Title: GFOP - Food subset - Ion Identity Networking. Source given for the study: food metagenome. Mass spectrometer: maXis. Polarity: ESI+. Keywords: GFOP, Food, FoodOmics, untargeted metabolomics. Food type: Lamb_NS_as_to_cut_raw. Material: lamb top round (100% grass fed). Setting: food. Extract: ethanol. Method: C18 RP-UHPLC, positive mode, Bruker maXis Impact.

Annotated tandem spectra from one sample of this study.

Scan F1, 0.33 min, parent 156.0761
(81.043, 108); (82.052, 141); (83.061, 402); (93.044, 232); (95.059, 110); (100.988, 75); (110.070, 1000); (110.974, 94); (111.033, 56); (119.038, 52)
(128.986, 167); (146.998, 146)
histidine, C6H9N3O2, [M+H]+, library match (level 2). SMILES [nH]1cncc1CC(N)C(=O)O.
Annotated peaks: m/z 110.070 C5H8N3+ histidine immonium; m/z 95.059 C5H7N2+ (CH3NO2 lost); m/z 93.044 C5H5N2+ (CH5NO2 lost); m/z 83.061 C4H7N2+ (C2H3NO2 lost); m/z 81.043 C4H5N2+ (C2H5NO2 lost)

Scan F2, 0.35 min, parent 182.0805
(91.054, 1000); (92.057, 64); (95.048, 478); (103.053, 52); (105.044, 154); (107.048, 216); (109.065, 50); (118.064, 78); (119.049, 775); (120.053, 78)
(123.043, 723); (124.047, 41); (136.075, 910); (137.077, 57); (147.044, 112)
Tyrosine, C9H11NO3, [M+H]+, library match (level 2). SMILES NC(Cc1ccc(O)cc1)C(=O)O A positional isomer or stereoisomer could give the same spectrum. Belongs to Carboxylic acids and derivatives.
Annotated peaks: m/z 147.044 C9H7O2+ (H2O + NH3 lost); m/z 136.075 C8H10NO+ tyrosine immonium; m/z 123.043 C7H7O2+ (C2H5NO lost); m/z 119.049 C8H7O+ (CH5NO2 lost); m/z 118.064 C8H8N+ (CH2O2 + H2O lost); m/z 109.065 C7H9O+ (C2H3NO2 lost); m/z 107.048 C7H7O+ hydroxybenzyl; m/z 103.053 C8H7+ (CH5NO3 lost); m/z 95.048 C6H7O+ (C3H5NO2 lost); m/z 91.054 C7H7+ benzyl/tropylium

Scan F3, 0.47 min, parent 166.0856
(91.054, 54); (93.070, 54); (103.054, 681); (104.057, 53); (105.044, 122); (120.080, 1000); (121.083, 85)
Putatively Phenylalanine (C9H11NO2, [M+H]+): NC(Cc1ccccc1)C(=O)O. Compound class: Carboxylic acids and derivatives.
Annotated peaks: m/z 120.080 C8H10N+ phenylalanine immonium; m/z 103.054 C8H7+ (CH5NO2 lost); m/z 93.070 C7H9+ (C2H3NO2 lost); m/z 91.054 C7H7+ benzyl/tropylium

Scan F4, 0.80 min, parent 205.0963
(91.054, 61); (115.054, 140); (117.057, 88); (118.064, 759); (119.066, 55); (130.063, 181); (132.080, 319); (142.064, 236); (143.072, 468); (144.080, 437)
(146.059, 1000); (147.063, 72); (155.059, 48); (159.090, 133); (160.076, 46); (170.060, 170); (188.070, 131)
[M+H]+, C11H12N2O2, NC(Cc1c[nH]c2ccccc12)C(=O)O, Tryptophan [level 2].
Annotated peaks: m/z 188.070 C11H10NO2+ (NH3 lost); m/z 170.060 C11H8NO+ (H2O + NH3 lost); m/z 159.090 C10H11N2+ tryptophan immonium; m/z 146.059 C9H8NO+ (C2H5NO lost); m/z 144.080 C10H10N+ (CH3NO2 lost); m/z 142.064 C10H8N+ (CH5NO2 lost); m/z 132.080 C9H10N+ (C2H3NO2 lost); m/z 130.063 C9H8N+ indolylmethyl (quinolinium); m/z 118.064 C8H8N+ (C3H5NO2 lost); m/z 115.054 C9H7+ (C2H6N2O2 lost); m/z 91.054 C7H7+

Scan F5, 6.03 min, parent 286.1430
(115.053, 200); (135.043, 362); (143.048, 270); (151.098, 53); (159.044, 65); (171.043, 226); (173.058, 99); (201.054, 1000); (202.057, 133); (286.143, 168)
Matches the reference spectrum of Piperine. Formula C17H19NO3, ion [M+H]+, structure O=C(C=CC=Cc1ccc2c(c1)OCO2)N1CCCCC1.
Annotated peaks: m/z 286.143 C17H20NO3+ (precursor); m/z 201.054 C12H9O3+ (C5H11N lost); m/z 173.058 C11H9O2+; m/z 171.043 C11H7O2+; m/z 159.044 C10H7O2+; m/z 143.048 C10H7O+; m/z 135.043 C8H7O2+; m/z 115.053 C9H7+

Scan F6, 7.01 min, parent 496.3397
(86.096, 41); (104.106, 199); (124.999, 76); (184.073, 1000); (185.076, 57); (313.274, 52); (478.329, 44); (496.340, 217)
LPC 16:0, C24H50NO7P, [M+H]+; lysophosphatidylcholine by its class-specific fragments.
Annotated peaks: m/z 496.340 C24H51NO7P+ (precursor); m/z 478.329 C24H49NO6P+ (H2O lost); m/z 313.274 C19H37O3+; m/z 184.073 C5H15NO4P+; m/z 124.999 C2H6O4P+; m/z 104.106 C5H14NO+; m/z 86.096 C5H12N+

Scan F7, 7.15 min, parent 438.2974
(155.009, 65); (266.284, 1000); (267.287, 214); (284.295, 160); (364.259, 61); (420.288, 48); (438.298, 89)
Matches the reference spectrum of LPE O-16:1: C21H44NO6P, ion [M+H]+. Double-bond position and branching are not determined.
Annotated peaks: m/z 438.298 C21H45NO6P+ (precursor); m/z 420.288 C21H43NO5P+ (H2O lost); m/z 364.259 C18H39NO4P+ (C3H6O2 lost); m/z 284.295 C18H38NO+; m/z 266.284 C18H36N+; m/z 155.009 C3H8O5P+

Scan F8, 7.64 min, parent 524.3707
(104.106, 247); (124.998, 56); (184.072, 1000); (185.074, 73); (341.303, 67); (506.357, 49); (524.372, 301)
LPC 18:0, C26H54NO7P, [M+H]+; lysophosphatidylcholine by its class-specific fragments.
Annotated peaks: m/z 524.372 C26H55NO7P+ (precursor); m/z 506.357 C26H53NO6P+ (H2O lost); m/z 341.303 C21H41O3+; m/z 184.072 C5H15NO4P+; m/z 124.998 C2H6O4P+; m/z 104.106 C5H14NO+
